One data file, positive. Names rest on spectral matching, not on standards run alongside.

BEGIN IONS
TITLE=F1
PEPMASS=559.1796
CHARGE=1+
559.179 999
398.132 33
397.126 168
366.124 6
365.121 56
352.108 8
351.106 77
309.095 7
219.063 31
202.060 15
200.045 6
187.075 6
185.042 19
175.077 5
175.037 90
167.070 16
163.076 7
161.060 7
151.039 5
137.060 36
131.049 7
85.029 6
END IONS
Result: Likely formula C26H32O12 ([M+Na]+, ion C26H32NaO12+). Confidence 0.99. Retention time: 133 s.
Peak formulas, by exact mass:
- 137.060 C8H9O2+
- 161.060 C10H9O2+
- 163.076 C10H11O2+
- 167.070 C9H11O3+
- 175.037 C8H8NaO3+
- 185.042 C6H10NaO5+
- 219.063 C10H12NaO4+
- 309.095 C13H18NaO7+
- 365.121 C16H22NaO8+ (loss of C10H10O4)
- 397.126 C20H22NaO7+ (loss of C6H10O5)
- 559.179 C26H32NaO12+ (precursor)

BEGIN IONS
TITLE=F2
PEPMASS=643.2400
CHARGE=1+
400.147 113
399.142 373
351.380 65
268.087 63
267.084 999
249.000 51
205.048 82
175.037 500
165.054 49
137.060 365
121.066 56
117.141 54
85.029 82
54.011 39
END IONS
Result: Likely formula C31H40O13 ([M+Na]+, ion C31H40NaO13+). Class: Lignan glycosides. Confidence 0.98. Retention time: 134 s.
Peak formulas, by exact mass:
- 85.029 C4H5O2+
- 121.066 C8H9O+
- 137.060 C8H9O2+
- 165.054 C9H9O3+
- 175.037 C8H8NaO3+
- 205.048 C9H10NaO4+
- 249.000 C9H6NaO7+
- 267.084 C11H16NaO6+

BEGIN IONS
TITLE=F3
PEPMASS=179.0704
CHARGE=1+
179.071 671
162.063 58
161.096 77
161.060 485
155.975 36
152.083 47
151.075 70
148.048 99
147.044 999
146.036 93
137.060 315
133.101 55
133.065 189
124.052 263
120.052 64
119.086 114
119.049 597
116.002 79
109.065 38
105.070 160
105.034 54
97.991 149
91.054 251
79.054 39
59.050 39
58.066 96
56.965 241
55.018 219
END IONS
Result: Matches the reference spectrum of Coniferyl aldehyde. Formula C10H10O3, ion [M+H]+, structure COc1cc(C=CC=O)ccc1O. Belongs to Benzenoids / Phenols. Retention time: 134 s.
Peak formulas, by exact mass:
- 55.018 C3H3O+ (loss of C7H8O2)
- 79.054 C6H7+ (loss of C4H4O3)
- 91.054 C7H7+ benzyl/tropylium
- 105.070 C8H9+ (loss of C2H2O3)
- 109.065 C7H9O+ (loss of C3H2O2)
- 119.049 C8H7O+ (loss of C2H4O2)
- 133.065 C9H9O+ (loss of CH2O2)
- 137.060 C8H9O2+ (loss of C2H2O)
- 147.044 C9H7O2+ coumaroyl acylium
- 151.075 C9H11O2+ (loss of CO)
- 161.060 C10H9O2+ (loss of H2O)
- 179.071 C10H11O3+ (precursor)

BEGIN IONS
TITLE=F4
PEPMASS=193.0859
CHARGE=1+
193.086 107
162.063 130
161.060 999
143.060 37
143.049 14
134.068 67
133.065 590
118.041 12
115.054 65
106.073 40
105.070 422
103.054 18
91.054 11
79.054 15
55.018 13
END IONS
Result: Ion formula C11H13O3+; adduct and structure open. Class: Phenols. Confidence 1.00. Retention time: 134 s.
Peak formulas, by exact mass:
- 105.070 C8H9+ (loss of C3H4O3)
- 115.054 C9H7+ (loss of C2H6O3)
- 133.065 C9H9O+ (loss of C2H4O2)
- 161.060 C10H9O2+ (loss of CH4O)
- 193.086 C11H13O3+ (precursor)

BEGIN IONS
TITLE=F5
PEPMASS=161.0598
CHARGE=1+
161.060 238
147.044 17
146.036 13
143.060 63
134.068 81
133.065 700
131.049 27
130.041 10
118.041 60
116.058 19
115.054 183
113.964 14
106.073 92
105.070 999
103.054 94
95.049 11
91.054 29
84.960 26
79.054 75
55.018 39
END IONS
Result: Ion formula C10H9O2+; adduct and structure open. Confidence 1.00. May be an in-source fragment of F3. Retention time: 135 s.
Peak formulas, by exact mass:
- 79.054 C6H7+ (loss of C4H2O2)
- 103.054 C8H7+ (loss of C2H2O2)
- 105.070 C8H9+ (loss of C2O2)
- 115.054 C9H7+ (loss of CH2O2)
- 133.065 C9H9O+ (loss of CO)
- 161.060 C10H9O2+ (precursor)

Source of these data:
Instrument: Q Exactive
Sample metadata: material: bedding; run type: medium control
Title: ONR RatStudy
Keywords: Sleep Deprivation
